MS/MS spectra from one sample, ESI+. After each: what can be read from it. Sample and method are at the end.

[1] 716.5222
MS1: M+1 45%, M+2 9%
86.0962 (2%)
184.0731 (100%) <C5H15NO4P+>
Result: Likely formula C39H74NO8P ([M+H]+, ion C39H75NO8P+). Eluted at 8.1 min. Collision energy 30.

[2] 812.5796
86.0966 (4%)
125.0002 (2%)
184.0730 (100%) <C5H15NO4P+>
754.5454 (3%)
812.5805 (3%) <C45H83NO9P+ precursor>
Result: Best ion formula, uncertain: C45H83NO9P+. Eluted at 7.8 min. Collision energy 30.

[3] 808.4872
86.0963 (6%) <C5H12N+>
87.0995 (2%)
120.9662 (5%)
124.9997 (4%)
164.0082 (8%) <C2H8NNaO4P+>
184.0731 (100%)
185.0764 (26%)
186.0774 (23%)
187.0820 (6%)
667.4702 (15%)
808.4980 (2%)
Result: Composition C45H72NNaO8P+; not identified further. Another ion of the same compound would help confirm this. Eluted at 7.8 min. Collision energy 30.

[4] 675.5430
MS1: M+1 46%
87.9400 (4%)
128.9565 (5%)
184.0733 (100%) <C5H15NO4P+>
270.9050 (5%)
479.1626 (6%)
Result: sphingomyelin; SM 32:1;O2; C37H75N2O6P; [M+H]+. Eluted at 7.6 min. Collision energy 30.

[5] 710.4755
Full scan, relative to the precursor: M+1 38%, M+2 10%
79.0542 (7%) <C6H7+>
81.0701 (8%) <C6H9+>
91.0542 (7%) <C7H7+>
91.9593 (3%)
93.0627 (3%)
93.0699 (9%) <C7H9+>
95.0857 (15%) <C7H11+>
97.1010 (6%) <C7H13+>
105.0702 (8%) <C8H9+>
107.0859 (6%) <C8H11+>
109.1015 (6%) <C8H13+>
111.0921 (3%)
117.0699 (7%) <C9H9+>
119.0855 (7%) <C9H11+>
121.1012 (6%) <C9H13+>
123.1175 (4%) <C9H15+>
131.0858 (10%) <C10H11+>
145.1013 (7%) <C11H13+>
175.9763 (3%)
201.1642 (5%) <C15H21+>
204.9369 (4%)
211.2061 (10%) <C14H27O+>
285.2422 (63%) <C17H33O3+>
328.2651 (6%)
569.4560 (100%) <C37H61O4+>
570.4604 (11%)
Result: phosphatidylethanolamine; PE 34:5; C39H68NO8P; [M+H]+. Eluted at 7.9 min. Collision energy 30.

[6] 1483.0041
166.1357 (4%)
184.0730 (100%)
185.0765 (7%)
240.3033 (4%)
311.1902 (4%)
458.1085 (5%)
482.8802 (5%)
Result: Unassigned. Eluted at 7.9 min. Collision energy 30.

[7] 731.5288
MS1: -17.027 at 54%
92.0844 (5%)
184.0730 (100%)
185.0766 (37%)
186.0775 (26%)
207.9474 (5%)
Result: Unassigned. Eluted at 7.9 min. Collision energy 30.

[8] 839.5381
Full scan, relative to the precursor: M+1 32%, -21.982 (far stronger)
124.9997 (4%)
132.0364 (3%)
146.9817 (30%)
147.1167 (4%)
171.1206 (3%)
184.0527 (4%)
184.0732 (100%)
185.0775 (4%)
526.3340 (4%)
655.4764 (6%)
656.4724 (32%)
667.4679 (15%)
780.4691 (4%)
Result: Unknown. Eluted at 7.6 min. Collision energy 30.

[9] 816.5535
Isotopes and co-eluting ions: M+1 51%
86.0962 (4%)
184.0733 (100%) <C5H15NO4P+>
Result: Best ion formula, uncertain: C47H79NO8P+. Eluted at 7.7 min. Collision energy 30.

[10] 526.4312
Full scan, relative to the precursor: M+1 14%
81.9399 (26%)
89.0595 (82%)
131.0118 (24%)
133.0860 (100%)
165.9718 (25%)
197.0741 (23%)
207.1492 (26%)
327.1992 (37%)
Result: Likely formula C27H56O8 ([M+NH4]+, ion C27H60NO8+). Eluted at 7.8 min. Collision energy 30.
Candidates for C27H56O8 [M+NH4]+, with the chance of each: CCCCCCCCCCCCCOCCOCCOCCOCCOCCOCCOCCO (30%); CC(C)CCCCCCCCCCOCCOCCOCCOCCOCCOCCOCCO (7%); CCCCCCCCCCCC(C)OCCOCCOCCOCCOCCOCCOCCO (in silico) (4%); none of these (59%)

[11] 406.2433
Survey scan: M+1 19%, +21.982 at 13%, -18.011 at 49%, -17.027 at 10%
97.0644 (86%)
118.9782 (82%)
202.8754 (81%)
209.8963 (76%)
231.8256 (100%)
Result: No confident match or formula. Eluted at 7.8 min. Collision energy 30.

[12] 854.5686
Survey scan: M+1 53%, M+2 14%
124.9994 (2%)
184.0731 (100%) <C5H15NO4P+>
Result: Lipid PC 42:10 (C50H80NO8P, [M+H]+); chains and positions are not fixed. Eluted at 7.9 min. Collision energy 30.

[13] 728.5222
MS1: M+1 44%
86.0962 (3%)
184.0732 (100%) <C5H15NO4P+>
Result: Lipid PC 32:3 (C40H74NO8P, [M+H]+); chains and positions are not fixed. Eluted at 7.7 min. Collision energy 30.

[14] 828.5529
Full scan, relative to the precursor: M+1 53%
184.0734 (100%) <C5H15NO4P+>
Result: Likely formula C48H78NO8P ([M+H]+, ion C48H79NO8P+). Eluted at 7.7 min. Collision energy 30.

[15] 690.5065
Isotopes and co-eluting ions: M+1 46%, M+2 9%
86.0962 (2%)
184.0731 (100%) <C5H15NO4P+>
Result: Composition C37H73NO8P+; not identified further. Class: Glycerophospholipids. Eluted at 7.8 min. Collision energy 30.

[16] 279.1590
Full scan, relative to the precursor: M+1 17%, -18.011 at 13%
92.8733 (9%)
97.0644 (11%) <C6H9O+>
121.0570 (11%)
149.0232 (100%) <C8H5O3+>
Result: Composition C16H23O4+; not identified further. Eluted at 7.8 min. Collision energy 30.
Candidates for C16H22O4 [M+H]+, with the chance of each: Dibutyl phthalate, CCCCOC(=O)c1ccccc1C(=O)OCCCC (34%); Diisobutyl phthalate, CC(C)COC(=O)c1ccccc1C(=O)OCC(C)C (4%); Octyl hydrogen phthalate, CCCCCCCCOC(=O)c1ccccc1C(=O)O (3%); none of these (59%)

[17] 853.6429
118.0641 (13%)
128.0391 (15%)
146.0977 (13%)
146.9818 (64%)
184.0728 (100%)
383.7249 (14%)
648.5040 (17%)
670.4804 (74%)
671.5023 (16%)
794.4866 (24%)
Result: No confident match or formula. Eluted at 8.1 min. Collision energy 30.

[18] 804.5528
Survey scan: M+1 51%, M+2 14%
86.0962 (3%)
184.0733 (100%) <C5H15NO4P+>
Result: Lipid PC 38:7 (C46H78NO8P, [M+H]+); chains and positions are not fixed. Eluted at 8.0 min. Collision energy 30.

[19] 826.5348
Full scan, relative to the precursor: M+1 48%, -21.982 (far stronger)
95.0853 (3%)
146.9816 (66%) <C2H5NaO4P+>
184.0731 (11%)
337.2731 (6%) <C21H37O3+>
465.2382 (4%)
487.2197 (2%)
621.4874 (10%) <C41H65O4+>
643.4690 (100%)
644.4720 (12%)
767.4611 (24%) <C43H69NaO8P+ (C3H9N lost)>
768.4640 (3%)
826.5342 (14%) <C46H78NNaO8P+ precursor>
Result: Likely formula C46H78NO8P ([M+Na]+, ion C46H78NNaO8P+). Class: Glycerophospholipids. Eluted at 7.9 min. Collision energy 30.

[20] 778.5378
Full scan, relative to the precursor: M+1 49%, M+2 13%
86.0962 (3%)
184.0733 (100%) <C5H15NO4P+>
Result: Likely formula C44H76NO8P ([M+H]+, ion C44H77NO8P+). Class: Glycerophospholipids. Eluted at 7.6 min. Collision energy 30.

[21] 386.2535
88.1118 (100%)
170.1906 (64%) <C11H24N+>
216.8889 (51%)
235.9855 (52%)
Result: Composition C20H36NO6+; not identified further. Eluted at 7.8 min. Collision energy 30.

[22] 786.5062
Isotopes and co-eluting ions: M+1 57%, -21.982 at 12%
91.0540 (20%) <C7H7+>
93.0696 (20%) <C7H9+>
95.0853 (20%) <C7H11+>
105.0696 (17%) <C8H9+>
107.0852 (15%) <C8H11+>
109.1009 (9%) <C8H13+>
117.0696 (12%) <C9H9+>
119.0852 (23%) <C9H11+>
121.1009 (14%) <C9H13+>
129.0696 (5%) <C10H9+>
131.0853 (17%) <C10H11+>
133.1010 (15%) <C10H13+>
135.1167 (7%) <C10H15+>
143.0851 (5%) <C11H11+>
145.1010 (12%) <C11H13+>
147.1166 (8%) <C11H15+>
157.1007 (5%) <C12H13+>
159.1166 (10%) <C12H15+>
161.1323 (12%) <C12H17+>
171.1171 (4%) <C13H15+>
173.1323 (7%) <C13H17+>
184.0730 (14%) <C5H15NO4P+>
185.1320 (4%) <C14H17+>
201.1635 (9%) <C15H21+>
328.2632 (9%) <C22H34NO+>
361.2734 (48%) <C23H37O3+>
645.4874 (100%) <C43H65O4+>
646.4911 (14%)
Result: Composition C45H73NO8P+; not identified further. Class: Glycerophospholipids. Eluted at 7.8 min. Collision energy 30.

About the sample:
Organism: Caenorhabditis elegans
Acquired on: Thermo Orbitrap ID-X Tribrid
Study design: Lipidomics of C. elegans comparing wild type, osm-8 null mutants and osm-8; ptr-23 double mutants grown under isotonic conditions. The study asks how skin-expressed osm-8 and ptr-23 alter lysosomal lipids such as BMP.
Method: positive mode lipidomics, C18
Time: day 1 adult
Medium: NGM plates with OP50, 51 mM NaCl
Material: whole worms (day 1 adults)
Genotype: wild type
Project: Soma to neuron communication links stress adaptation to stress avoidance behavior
